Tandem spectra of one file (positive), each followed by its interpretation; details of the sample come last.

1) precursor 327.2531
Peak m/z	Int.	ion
81.0705	73	C6H9+
93.0702	53	C7H9+
95.0861	100	C7H11+
107.0862	56	C8H11+
109.1019	57	C8H13+
121.1014	83	C9H13+
267.1388	57
277.2159	71
309.1853	52
327.2512	52	C19H35O4+ precursor
Annotation: The ion is C19H35O4+. Confidence 0.99. It comes off at 10.1 min.

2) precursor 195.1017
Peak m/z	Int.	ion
79.0549	5	C6H7+ loss of C5H8O3
91.0548	6	C7H7+ loss of C4H8O3
103.0547	100	C8H7+ loss of C3H8O3
105.0703	22	C8H9+ loss of C3H6O3
131.0494	13	C9H7O+ loss of C2H8O2
133.0650	8	C9H9O+ loss of C2H6O2
135.0806	25	C9H11O+ loss of C2H4O2
163.0754	22	C10H11O2+ loss of CH4O
181.0861	8	C10H13O3+ loss of CH2
Annotation: The ion is C11H15O3+. Confidence 1.00. It comes off at 10.1 min.

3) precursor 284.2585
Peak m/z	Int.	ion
81.0705	100	C6H9+
83.0861	45	C6H11+
95.0861	65	C7H11+ loss of C10H23NO2
97.1017	40	C7H13+ loss of C10H21NO2
109.1016	53	C8H13+ loss of C9H21NO2
123.1171	54	C9H15+ loss of C8H19NO2
141.1275	84	C9H17O+ loss of C8H17NO
231.2109	61	C17H27+ loss of 2 H2O + NH3
249.2214	53	C17H29O+ loss of H2O + NH3
284.2591	47	C17H34NO2+ precursor
Annotation: The ion is C17H34NO2+. Confidence 1.00. It comes off at 10.3 min.

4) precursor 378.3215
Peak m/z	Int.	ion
81.0707	22	C6H9+
95.0861	36	C7H11+
109.1019	33	C8H13+
121.1018	20	C9H13+
133.1016	19	C10H13+
145.1225	100	C8H17O2+
159.1174	23	C12H15+
201.1262	22
211.2057	88
343.2288	20
Annotation: The ion is C20H44NO5+. Another ion of the same compound would help confirm this. Confidence 0.98. It comes off at 10.3 min.

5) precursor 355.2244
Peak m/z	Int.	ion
83.0862	20	C6H11+
98.9847	28	H4O4P+
101.0966	23	C6H13O+
109.1016	10	C8H13+
125.0001	7	C2H6O4P+
143.0105	17	C2H8O5P+
199.0731	100	C6H16O5P+ loss of C10H20O
255.1357	25	C10H24O5P+ loss of C6H12O
299.1620	12	C12H28O6P+ loss of C4H8
355.2256	10	C16H36O6P+ precursor
Annotation: Ion C16H36O6P+, likely [M+H]+ of C16H35O6P; structure open. Class: Organic phosphoric acids and derivatives. Confidence 0.98. It comes off at 10.3 min.
Ranked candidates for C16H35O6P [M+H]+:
- CCCCOCCOP(=O)(OCCCC)OCCOCCCC (in silico) 22%
- none of these 78%

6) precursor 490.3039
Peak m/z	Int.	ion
85.1018	19	C6H13+
89.0603	100	C4H9O2+
97.1017	5	C7H13+
133.0861	57	C6H13O3+
151.0968	5	C6H15O4+
177.1124	11	C8H17O4+
239.1490	26	C10H23O6+
243.2321	7	C15H31O2+
393.3212	94
Annotation: Ion C21H48NO9S+, likely [M+NH4]+ of C21H44O9S; structure open. Confidence 0.95. It comes off at 10.4 min.
Ranked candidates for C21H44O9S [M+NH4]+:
- CCCCCCCCCCCOCCOCCOCCOCCOCCOS(=O)(=O)O (in silico) 19%
- none of these 81%

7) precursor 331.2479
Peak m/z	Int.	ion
83.0498	21	C5H7O+
95.0862	15	C7H11+
101.0602	94	C5H9O2+
111.0445	86	C6H7O2+
121.1015	16	C9H13+
129.0549	100	C6H9O3+
147.0653	71	C6H11O4+ loss of C12H24O
201.1123	89	C10H17O4+ loss of C8H18O
249.1851	31	C16H25O2+ loss of C2H10O3
313.2396	24
Annotation: Ion C18H35O5+, likely [M+H]+ of C18H34O5; structure open. Confidence 0.98. It comes off at 10.5 min.

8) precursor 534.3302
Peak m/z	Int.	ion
85.1018	18	C6H13+
89.0603	100	C4H9O2+
133.0861	53	C6H13O3+
177.1122	14	C8H17O4+
243.2319	11	C15H31O2+
283.1755	17	C12H27O7+
287.2591	4	C17H35O3+
437.3474	78
454.3730	7
Annotation: Ion C23H52NO10S+, likely [M+NH4]+ of C23H48O10S; structure open. Confidence 0.91. It comes off at 10.5 min.
Ranked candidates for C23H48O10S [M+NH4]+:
- CCCCCCCCCCCOCCOCCOCCOCCOCCOCCOS(=O)(=O)O (in silico) 19%
- none of these 81%

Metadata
Source given for the study: environmental samples
MS platform: Q Exactive
Preparation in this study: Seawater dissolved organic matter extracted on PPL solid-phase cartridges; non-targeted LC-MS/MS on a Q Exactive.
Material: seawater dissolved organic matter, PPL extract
Extract: PPL solid-phase extraction
Setting: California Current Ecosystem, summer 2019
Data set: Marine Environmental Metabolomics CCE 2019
